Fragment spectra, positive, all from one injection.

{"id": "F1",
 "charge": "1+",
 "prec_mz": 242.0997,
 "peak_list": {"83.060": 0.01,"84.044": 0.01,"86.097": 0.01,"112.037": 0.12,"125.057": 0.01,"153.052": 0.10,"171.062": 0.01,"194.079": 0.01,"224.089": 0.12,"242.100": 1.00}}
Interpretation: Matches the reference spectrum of pantothenic acid. Formula C9H17NO5, ion [M+Na]+, structure OCC(C)(C)C(O)C(=O)NCCC(=O)O. Regioisomers cannot be ruled out by MS2. Class: Organic oxygen compounds > Organooxygen compounds. Retention time: 32 s.
Annotated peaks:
- 242.100 precursor
- 224.089 C9H15NNaO4+ (H2O lost)
- 194.079 C8H13NNaO3+ (CH4O2 lost)
- 171.062 C6H12NaO4+ (C3H5NO lost)
- 153.052 C6H10NaO3+ (C3H7NO2 lost)
- 125.057 C5H10NaO2+ (C4H7NO3 lost)
- 112.037 C3H7NNaO2+ (C6H10O3 lost)

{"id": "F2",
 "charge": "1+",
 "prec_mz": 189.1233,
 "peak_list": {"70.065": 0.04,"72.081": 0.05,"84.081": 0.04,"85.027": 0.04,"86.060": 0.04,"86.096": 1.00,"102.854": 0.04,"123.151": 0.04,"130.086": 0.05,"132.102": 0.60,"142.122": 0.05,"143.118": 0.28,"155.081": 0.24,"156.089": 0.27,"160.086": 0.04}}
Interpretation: Likely formula C8H16N2O3 ([M+H]+, ion C8H17N2O3+). Likely class: Carboxylic acids and derivatives. Retention time: 36 s.
Annotated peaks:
- 155.081 C7H11N2O2+ (CH6O lost)
- 143.118 C7H15N2O+ (CH2O2 lost)
- 132.102 C6H14NO2+ (C2H3NO lost)
- 130.086 C6H12NO2+ (C2H5NO lost)
- 86.096 C5H12N+ (C3H5NO3 lost)
- 86.060 C4H8NO+ (C4H9NO2 lost)
- 84.081 C5H10N+ (C3H7NO3 lost)
- 72.081 C4H10N+ (C4H7NO3 lost)
Possible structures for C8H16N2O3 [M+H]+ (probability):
- Gly-Ile, CCC(C)C(NC(=O)CN)C(=O)O 0.15
- Gly-Leu, CC(C)CC(NC(=O)CN)C(=O)O 0.12
- none of these 0.73

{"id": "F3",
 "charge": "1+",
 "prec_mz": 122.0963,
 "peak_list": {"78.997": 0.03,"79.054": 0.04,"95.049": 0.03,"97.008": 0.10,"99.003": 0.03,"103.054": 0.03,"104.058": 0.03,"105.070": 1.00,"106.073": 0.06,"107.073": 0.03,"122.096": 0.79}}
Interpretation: The ion is C8H12N+. Likely class: Benzene and substituted derivatives. Retention time: 40 s.
Annotated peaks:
- 122.096 precursor
- 105.070 C8H9+ (NH3 lost)

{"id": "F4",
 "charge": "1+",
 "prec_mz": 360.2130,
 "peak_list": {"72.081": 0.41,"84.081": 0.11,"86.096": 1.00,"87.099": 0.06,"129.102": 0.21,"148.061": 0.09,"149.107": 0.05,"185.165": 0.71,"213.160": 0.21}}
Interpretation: Likely formula C16H29N3O6 ([M+H]+, ion C16H30N3O6+). Likely class: Polypeptides. Retention time: 36 s.
Annotated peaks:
- 213.160 C11H21N2O2+ (C5H9NO4 lost)
- 185.165 C10H21N2O+ (C6H9NO5 lost)
- 149.107 C9H13N2+
- 129.102 C6H13N2O+
- 86.096 C5H12N+
- 84.081 C5H10N+
- 72.081 C4H10N+
Possible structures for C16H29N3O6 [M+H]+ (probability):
- Ile-Val-Glu, CCC(C)C(N)C(=O)NC(C(=O)NC(CCC(=O)O)C(=O)O)C(C)C 0.48
- Leu-Val-Glu, CC(C)CC(N)C(=O)NC(C(=O)NC(CCC(=O)O)C(=O)O)C(C)C 0.06
- Val-Ile-Glu, CCC(C)C(NC(=O)C(N)C(C)C)C(=O)NC(CCC(=O)O)C(=O)O 0.04
- none of these 0.42

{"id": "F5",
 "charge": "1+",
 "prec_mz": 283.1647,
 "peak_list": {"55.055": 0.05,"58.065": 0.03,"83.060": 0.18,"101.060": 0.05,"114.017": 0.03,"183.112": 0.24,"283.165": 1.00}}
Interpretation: Ion formula probably C14H23N2O4+. Retention time: 53 s.
Annotated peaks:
- 283.165 precursor
- 183.112 C9H15N2O2+ (C5H8O2 lost)
- 101.060 C5H9O2+ (C9H14N2O2 lost)
- 83.060 C4H7N2+
- 58.065 C3H8N+
- 55.055 C4H7+
Possible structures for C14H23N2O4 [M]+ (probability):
- Cc1n(CCCCC(=O)O)cc[n+]1CCCCC(=O)O (in silico) 0.16
- none of these 0.84

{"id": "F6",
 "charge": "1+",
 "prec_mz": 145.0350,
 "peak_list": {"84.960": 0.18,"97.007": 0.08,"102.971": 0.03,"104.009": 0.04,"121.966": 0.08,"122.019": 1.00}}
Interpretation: Unassigned. Retention time: 100 s.

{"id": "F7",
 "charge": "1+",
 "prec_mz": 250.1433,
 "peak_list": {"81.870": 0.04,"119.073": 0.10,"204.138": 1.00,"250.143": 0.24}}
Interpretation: The ion is C14H20NO3+. Retention time: 126 s.
Annotated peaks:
- 250.143 precursor
- 204.138 C13H18NO+ (CH2O2 lost)
- 119.073 C8H9N+•

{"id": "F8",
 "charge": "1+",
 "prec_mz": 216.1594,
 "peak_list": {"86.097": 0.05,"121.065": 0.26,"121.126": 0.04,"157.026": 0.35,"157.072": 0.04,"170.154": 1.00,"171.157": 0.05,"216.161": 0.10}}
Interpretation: Likely formula C11H21NO3 ([M+H]+, ion C11H22NO3+). Likely class: Carboxylic acids and derivatives. Retention time: 52 s.
Annotated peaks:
- 216.161 precursor
- 170.154 C10H20NO+ (CH2O2 lost)
- 121.065 C8H9O+ (C3H13NO2 lost)
- 86.097 C5H12N+ (C6H10O3 lost)
Possible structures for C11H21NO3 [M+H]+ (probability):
- CCC(C)C(NC(C)CC(C)=O)C(=O)O 0.23
- CC(=O)CC(C)NC(CC(C)C)C(=O)O 0.11
- none of these 0.66

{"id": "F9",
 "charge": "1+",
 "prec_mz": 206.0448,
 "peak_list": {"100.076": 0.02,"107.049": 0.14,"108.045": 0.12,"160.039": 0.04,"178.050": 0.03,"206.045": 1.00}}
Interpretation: Ion formula probably C10H8NO4+. Retention time: 37 s.
Annotated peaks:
- 206.045 precursor
- 178.050 C9H8NO3+ (CO lost)
- 160.039 C9H6NO2+ (CH2O2 lost)
- 108.045 C6H6NO+ (C4H2O3 lost)
- 107.049 C7H7O+ (C3HNO3 lost)

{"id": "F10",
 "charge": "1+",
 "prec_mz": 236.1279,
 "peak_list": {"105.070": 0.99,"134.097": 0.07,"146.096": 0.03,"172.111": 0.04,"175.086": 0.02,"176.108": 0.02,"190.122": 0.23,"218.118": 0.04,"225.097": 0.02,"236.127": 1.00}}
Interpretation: Likely formula C13H17NO3 ([M+H]+, ion C13H18NO3+). Retention time: 55 s.
Annotated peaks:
- 236.127 precursor
- 218.118 C13H16NO2+ (H2O lost)
- 190.122 C12H16NO+ (CH2O2 lost)
- 134.097 C9H12N+ (C4H6O3 lost)
- 105.070 C8H9+ (C5H9NO3 lost)

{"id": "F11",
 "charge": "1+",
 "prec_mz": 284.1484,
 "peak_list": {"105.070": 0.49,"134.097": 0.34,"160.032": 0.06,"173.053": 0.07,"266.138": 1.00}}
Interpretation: The ion is C14H22NO5+. Retention time: 40 s.
Annotated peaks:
- 266.138 C14H20NO4+ (H2O lost)
- 134.097 C9H12N+ (C5H10O5 lost)
- 105.070 C8H9+ (C6H13NO5 lost)

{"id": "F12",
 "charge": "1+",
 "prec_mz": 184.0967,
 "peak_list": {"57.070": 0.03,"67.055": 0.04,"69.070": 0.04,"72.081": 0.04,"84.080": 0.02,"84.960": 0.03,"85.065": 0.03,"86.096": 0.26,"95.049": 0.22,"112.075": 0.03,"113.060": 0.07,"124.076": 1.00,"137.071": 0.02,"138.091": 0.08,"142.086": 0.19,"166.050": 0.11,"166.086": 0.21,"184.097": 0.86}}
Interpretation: The ion is C9H14NO3+. Retention time: 33 s.
Annotated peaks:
- 184.097 precursor
- 166.086 C9H12NO2+ (H2O lost)
- 142.086 C7H12NO2+ (C2H2O lost)
- 138.091 C8H12NO+ (CH2O2 lost)
- 124.076 C7H10NO+ (C2H4O2 lost)
- 113.060 C6H9O2+ (C3H5NO lost)
- 95.049 C6H7O+ (C3H7NO2 lost)
- 86.096 C5H12N+ (C4H2O3 lost)

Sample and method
Source: Rattus
MS platform: Q Exactive
Preparation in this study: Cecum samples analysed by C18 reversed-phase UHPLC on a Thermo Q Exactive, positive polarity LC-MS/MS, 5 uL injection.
Material: cecum
Method: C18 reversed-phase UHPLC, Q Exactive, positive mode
Dataset: SEED - Rat Cecum
